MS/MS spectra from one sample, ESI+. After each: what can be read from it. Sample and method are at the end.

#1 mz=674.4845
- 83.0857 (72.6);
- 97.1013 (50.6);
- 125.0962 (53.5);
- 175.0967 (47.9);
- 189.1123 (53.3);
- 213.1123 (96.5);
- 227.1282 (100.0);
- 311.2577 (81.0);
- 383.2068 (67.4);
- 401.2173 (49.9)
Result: Composition C36H68NO10+; not identified further. Likely class: Glycerolipids. Estimated probability 1.00. It comes off at 5.9 min.
Peaks:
  401.2173 C20H33O8+
  311.2577 C19H35O3+
  227.1282 C12H19O4+
  213.1123 C11H17O4+
  189.1123 C9H17O4+
  175.0967 C8H15O4+
  97.1013 C7H13+
  83.0857 C6H11+

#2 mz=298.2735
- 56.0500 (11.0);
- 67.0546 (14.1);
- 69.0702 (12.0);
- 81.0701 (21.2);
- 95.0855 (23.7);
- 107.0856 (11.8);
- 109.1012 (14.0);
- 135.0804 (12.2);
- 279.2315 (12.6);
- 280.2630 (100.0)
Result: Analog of SPB 17:1;O2; mass difference +12.0000, +C. Ion C18H36NO2+, neutral C18H35NO2. Treat the relationship as a lead only. It comes off at 4.8 min.
Peaks:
  280.2630 C18H34NO+ (H2O lost)
  109.1012 C8H13+ (C10H23NO2 lost)
  107.0856 C8H11+ (C10H25NO2 lost)
  95.0855 C7H11+
  81.0701 C6H9+
  69.0702 C5H9+
  67.0546 C5H7+
  56.0500 C3H6N+

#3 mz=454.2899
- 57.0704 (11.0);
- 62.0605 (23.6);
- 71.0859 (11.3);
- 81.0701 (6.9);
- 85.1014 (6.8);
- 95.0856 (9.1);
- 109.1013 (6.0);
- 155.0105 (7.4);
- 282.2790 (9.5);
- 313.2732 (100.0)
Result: LPE 16:0, C21H44NO7P, [M+H]+ (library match). Branching and the place of the chain on the backbone are not determined. Compound class: lysophosphatidylethanolamine. It comes off at 5.1 min.
Peaks:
  313.2732 C19H37O3+ (C2H8NO4P lost)
  282.2790 C18H36NO+ (C3H9O6P lost)
  155.0105 C3H8O5P+
  109.1013 C8H13+
  95.0856 C7H11+
  85.1014 C6H13+
  81.0701 C6H9+
  71.0859 C5H11+
  62.0605 C2H8NO+
  57.0704 C4H9+

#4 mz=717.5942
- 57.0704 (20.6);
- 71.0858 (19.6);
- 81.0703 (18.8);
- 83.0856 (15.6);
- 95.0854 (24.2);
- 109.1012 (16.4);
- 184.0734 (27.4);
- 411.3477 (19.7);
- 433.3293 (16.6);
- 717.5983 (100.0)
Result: sphingomyelin; SM 35:1;O2; C40H81N2O6P; [M+H]+. Sum composition; the individual chains are not resolved. It comes off at 7.5 min.
Peaks:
  717.5983 C40H82N2O6P+ precursor
  184.0734 C5H15NO4P+
  109.1012 C8H13+
  95.0854 C7H11+
  83.0856 C6H11+
  81.0703 C6H9+
  71.0858 C5H11+
  57.0704 C4H9+

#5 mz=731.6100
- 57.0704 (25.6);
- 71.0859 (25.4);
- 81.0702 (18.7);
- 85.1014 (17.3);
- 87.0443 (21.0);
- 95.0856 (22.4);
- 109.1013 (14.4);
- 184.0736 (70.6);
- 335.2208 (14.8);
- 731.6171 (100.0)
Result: Lipid: SM 36:1;O2 (C41H83N2O6P, [M+H]+). Only the total of carbons and double bonds is known. It comes off at 7.4 min.
Peaks:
  184.0736 C5H15NO4P+
  109.1013 C8H13+
  95.0856 C7H11+
  87.0443 C4H7O2+
  85.1014 C6H13+
  81.0702 C6H9+
  71.0859 C5H11+
  57.0704 C4H9+

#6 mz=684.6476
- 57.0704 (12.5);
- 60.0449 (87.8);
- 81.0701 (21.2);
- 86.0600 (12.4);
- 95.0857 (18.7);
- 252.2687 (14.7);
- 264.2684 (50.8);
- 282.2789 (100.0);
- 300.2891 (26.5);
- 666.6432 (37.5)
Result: C42H86NO5+; most likely C42H85NO5 as [M+H]+. No structure assigned. Likely class: Sphingolipids. Estimated probability 0.97. It comes off at 6.3 min.
Peaks:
  666.6432 C42H84NO4+ (H2O lost)
  300.2891 C18H38NO2+
  282.2789 C18H36NO+
  264.2684 C18H34N+
  252.2687 C17H34N+
  95.0857 C7H11+
  86.0600 C4H8NO+
  81.0701 C6H9+
  60.0449 C2H6NO+
  57.0704 C4H9+

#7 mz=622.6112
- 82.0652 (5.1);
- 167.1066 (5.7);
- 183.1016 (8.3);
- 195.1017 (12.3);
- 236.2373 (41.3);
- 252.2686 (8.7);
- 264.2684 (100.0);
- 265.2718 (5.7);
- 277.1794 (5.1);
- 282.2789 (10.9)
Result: [M+H]+ of Cer 40:1;O2, C40H79NO3 (rule-based lipid annotation). Sum composition; the individual chains are not resolved. It comes off at 6.5 min.
Peaks:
  282.2789 C18H36NO+
  264.2684 C18H34N+
  252.2686 C17H34N+
  236.2373 C16H30N+
  183.1016 C10H15O3+
  167.1066 C10H15O2+
  82.0652 C5H8N+

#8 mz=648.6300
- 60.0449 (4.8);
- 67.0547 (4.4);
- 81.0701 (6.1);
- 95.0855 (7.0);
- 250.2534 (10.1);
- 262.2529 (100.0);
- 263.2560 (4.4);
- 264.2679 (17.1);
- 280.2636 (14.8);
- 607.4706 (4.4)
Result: C42H82NO3+; most likely C42H81NO3 as [M+H]+. No structure assigned. Estimated probability 0.95. It comes off at 6.8 min.
Peaks:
  280.2636 C18H34NO+
  264.2679 C18H34N+
  262.2529 C18H32N+
  250.2534 C17H32N+
  95.0855 C7H11+
  81.0701 C6H9+
  67.0547 C5H7+
  60.0449 C2H6NO+

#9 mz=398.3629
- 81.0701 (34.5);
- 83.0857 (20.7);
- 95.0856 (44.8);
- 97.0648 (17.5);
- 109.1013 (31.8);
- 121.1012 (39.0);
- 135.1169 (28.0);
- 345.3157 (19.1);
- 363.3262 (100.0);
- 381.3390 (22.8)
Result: Best ion formula, uncertain: C24H48NO3+. Estimated probability 0.77. It comes off at 5.8 min.
Peaks:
  363.3262 C24H43O2+ (H2O + NH3 lost)
  345.3157 C24H41O+ (2 H2O + NH3 lost)
  135.1169 C10H15+
  109.1013 C8H13+
  97.0648 C6H9O+
  95.0856 C7H11+
  83.0857 C6H11+
  81.0701 C6H9+

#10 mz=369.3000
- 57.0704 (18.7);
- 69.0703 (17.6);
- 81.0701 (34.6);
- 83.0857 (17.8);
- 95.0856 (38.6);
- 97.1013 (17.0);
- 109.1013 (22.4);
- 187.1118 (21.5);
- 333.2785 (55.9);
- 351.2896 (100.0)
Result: Composition C22H41O4+; not identified further. Estimated probability 0.99. It comes off at 5.5 min.
Peaks:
  351.2896 C22H39O3+ (H2O lost)
  333.2785 C22H37O2+ (2 H2O lost)
  187.1118 C13H15O+ (C9H26O3 lost)
  109.1013 C8H13+
  97.1013 C7H13+
  95.0856 C7H11+
  83.0857 C6H11+
  81.0701 C6H9+
  69.0703 C5H9+
  57.0704 C4H9+

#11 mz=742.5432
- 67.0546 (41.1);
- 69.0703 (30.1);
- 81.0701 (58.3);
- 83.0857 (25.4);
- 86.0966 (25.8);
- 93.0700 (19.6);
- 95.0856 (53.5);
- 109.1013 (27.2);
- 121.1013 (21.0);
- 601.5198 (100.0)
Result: Composition C41H77NO8P+; not identified further. Likely class: Glycerophospholipids. Estimated probability 1.00. It comes off at 7.7 min.
Peaks:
  601.5198 C39H69O4+ (C2H8NO4P lost)
  109.1013 C8H13+
  95.0856 C7H11+
  93.0700 C7H9+
  86.0966 C5H12N+
  83.0857 C6H11+
  81.0701 C6H9+
  69.0703 C5H9+
  67.0546 C5H7+

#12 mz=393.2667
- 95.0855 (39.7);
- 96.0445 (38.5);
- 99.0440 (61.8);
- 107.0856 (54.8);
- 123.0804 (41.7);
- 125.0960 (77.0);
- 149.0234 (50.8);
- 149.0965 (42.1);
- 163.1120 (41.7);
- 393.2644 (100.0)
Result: Formula only (level 4): C20H40O5S, [M+H]+. It comes off at 4.3 min.
Peaks:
  393.2644 C20H41O5S+ precursor
  163.1120 C11H15O+
  149.0965 C10H13O+
  107.0856 C8H11+
  99.0440 C5H7O2+
  95.0855 C7H11+

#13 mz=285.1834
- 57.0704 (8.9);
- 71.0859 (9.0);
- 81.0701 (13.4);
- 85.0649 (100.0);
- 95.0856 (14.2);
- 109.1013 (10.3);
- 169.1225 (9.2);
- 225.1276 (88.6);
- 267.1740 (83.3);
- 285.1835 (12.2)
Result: Best ion formula, uncertain: C19H25O2+. Estimated probability 0.79. It comes off at 4.8 min.
Peaks:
  285.1835 C19H25O2+ precursor
  267.1740 C19H23O+ (H2O lost)
  225.1276 C16H17O+ (C3H8O lost)
  169.1225 C10H17O2+ (C9H8 lost)
  109.1013 C8H13+ (C11H12O2 lost)
  95.0856 C7H11+ (C12H14O2 lost)
  85.0649 C5H9O+
  81.0701 C6H9+
  71.0859 C5H11+
  57.0704 C4H9+

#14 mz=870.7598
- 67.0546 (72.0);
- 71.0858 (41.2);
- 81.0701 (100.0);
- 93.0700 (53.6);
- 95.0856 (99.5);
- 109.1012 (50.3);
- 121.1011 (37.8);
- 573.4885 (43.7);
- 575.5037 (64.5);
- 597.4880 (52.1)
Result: C55H100NO6+; most likely C55H96O6 as [M+NH4]+. No structure assigned. Likely class: Glycerolipids. Estimated probability 0.93. It comes off at 6.3 min.
Peaks:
  597.4880 C39H65O4+
  575.5037 C37H67O4+
  573.4885 C37H65O4+
  109.1012 C8H13+
  95.0856 C7H11+
  93.0700 C7H9+
  81.0701 C6H9+
  71.0858 C5H11+
  67.0546 C5H7+

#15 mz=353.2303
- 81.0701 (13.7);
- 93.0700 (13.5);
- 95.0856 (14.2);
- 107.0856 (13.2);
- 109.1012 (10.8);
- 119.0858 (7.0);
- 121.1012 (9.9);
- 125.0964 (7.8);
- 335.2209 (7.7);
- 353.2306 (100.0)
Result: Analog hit: FA 18:3;O | [M+H]+ | delta +58.0055 | +C2H2O2. Ion C20H33O5+, neutral C20H32O5. Treat the relationship as a lead only. It comes off at 4.5 min.
Peaks:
  353.2306 C20H33O5+ precursor
  335.2209 C20H31O4+ (H2O lost)
  119.0858 C9H11+
  109.1012 C8H13+
  107.0856 C8H11+
  95.0856 C7H11+
  93.0700 C7H9+
  81.0701 C6H9+

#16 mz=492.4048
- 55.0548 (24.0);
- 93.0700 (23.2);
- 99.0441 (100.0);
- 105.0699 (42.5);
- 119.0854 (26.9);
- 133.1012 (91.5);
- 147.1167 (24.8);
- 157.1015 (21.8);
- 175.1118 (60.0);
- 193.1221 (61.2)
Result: C30H54NO4+; most likely C30H50O4 as [M+NH4]+. No structure assigned. Estimated probability 0.90. It comes off at 6.2 min.
Peaks:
  193.1221 C12H17O2+
  175.1118 C12H15O+
  157.1015 C12H13+
  147.1167 C11H15+
  119.0854 C9H11+
  105.0699 C8H9+
  99.0441 C5H7O2+
  93.0700 C7H9+
  55.0548 C4H7+

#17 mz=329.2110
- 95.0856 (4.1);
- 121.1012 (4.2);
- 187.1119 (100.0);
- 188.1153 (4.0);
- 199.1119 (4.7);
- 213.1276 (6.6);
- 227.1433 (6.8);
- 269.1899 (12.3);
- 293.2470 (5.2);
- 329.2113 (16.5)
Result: Composition C21H29O3+; not identified further. Likely class: Prenol lipids. Estimated probability 1.00. It comes off at 5.5 min.
Peaks:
  329.2113 C21H29O3+ precursor
  269.1899 C19H25O+ (C2H4O2 lost)
  227.1433 C16H19O+ (C5H10O2 lost)
  213.1276 C15H17O+ (C6H12O2 lost)
  199.1119 C14H15O+ (C7H14O2 lost)
  187.1119 C13H15O+ (C8H14O2 lost)
  95.0856 C7H11+

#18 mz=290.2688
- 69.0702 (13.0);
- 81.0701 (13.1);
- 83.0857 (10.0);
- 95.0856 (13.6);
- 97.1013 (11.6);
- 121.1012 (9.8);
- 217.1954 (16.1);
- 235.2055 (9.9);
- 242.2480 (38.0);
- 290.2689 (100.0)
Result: Composition C16H36NO3+; not identified further. Another ion of the same compound would help confirm this. Estimated probability 0.91. It comes off at 4.5 min.
Peaks:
  290.2689 C16H36NO3+ precursor
  242.2480 C15H32NO+ (CH4O2 lost)
  97.1013 C7H13+ (C9H23NO3 lost)
  95.0856 C7H11+ (C9H25NO3 lost)
  83.0857 C6H11+
  81.0701 C6H9+
  69.0702 C5H9+

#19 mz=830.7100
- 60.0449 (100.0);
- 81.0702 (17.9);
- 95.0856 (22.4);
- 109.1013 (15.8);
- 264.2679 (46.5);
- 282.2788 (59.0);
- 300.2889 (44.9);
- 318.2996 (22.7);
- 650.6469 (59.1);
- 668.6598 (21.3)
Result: C48H96NO9+; most likely C48H95NO9 as [M+H]+. No structure assigned. Estimated probability 0.93. It comes off at 7.1 min.
Peaks:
  668.6598 C42H86NO4+ (C6H10O5 lost)
  650.6469 C42H84NO3+ (C6H12O6 lost)
  318.2996 C18H40NO3+
  300.2889 C18H38NO2+
  282.2788 C18H36NO+
  264.2679 C18H34N+
  109.1013 C8H13+
  95.0856 C7H11+
  81.0702 C6H9+
  60.0449 C2H6NO+

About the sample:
Species: Homo sapiens
MS platform: Q Exactive
Method: C18 positive ESI, Q Exactive
Clinical group: healthy
Material: vagina
Extract: ethanol-water (9:1)
Dataset: Amerindians UrbanizationGradient
Tags: feces, urine, skin, urban
